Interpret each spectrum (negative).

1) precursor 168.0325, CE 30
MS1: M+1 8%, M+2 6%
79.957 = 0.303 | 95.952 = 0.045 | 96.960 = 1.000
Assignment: Likely formula C4H11NO4S ([M-H]-, ion C4H10NO4S-). Class: Organic sulfuric acids and derivatives. (p = 1.00). RT = 2.4 min.
Structure candidates for C4H11NO4S [M-H]-, most likely first: [2-(dimethylamino)ethoxy]sulfonic acid, CN(C)CCOS(=O)(=O)O 18%; 2-(ethylamino)ethyl hydrogen sulfate, CCNCCOS(=O)(=O)O 7%; (2-amino-2-methylpropyl) hydrogen sulfate, CC(C)(N)COS(=O)(=O)O 3%; none of these 72%
Fragment ions: 96.960 HO4S-

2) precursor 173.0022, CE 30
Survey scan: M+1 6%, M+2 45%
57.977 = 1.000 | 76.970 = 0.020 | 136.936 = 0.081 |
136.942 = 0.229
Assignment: Likely formula C5H6N2O3S ([M-H]-, ion C5H5N2O3S-). (p = 0.92). RT = 2.4 min.
Fragment ions: 57.977 CNS-

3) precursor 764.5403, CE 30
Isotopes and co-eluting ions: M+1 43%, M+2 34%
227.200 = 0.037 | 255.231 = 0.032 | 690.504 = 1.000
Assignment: [M+CH3COO]- of PC 30:0, C38H76NO8P. (p = 0.96). RT = 2.4 min.
Fragment ions: 690.504 C37H73NO8P-

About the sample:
Instrument: ABI Sciex 6600 TripleTOF
Run type: pooled QC
Method: HILIC, negative mode
Run details: material: Holobiont; sample source: holobiont; chromatography: HILIC; ACQUITY UPLC BEH Amide (100 x 2.1mm,1.7um)
Study: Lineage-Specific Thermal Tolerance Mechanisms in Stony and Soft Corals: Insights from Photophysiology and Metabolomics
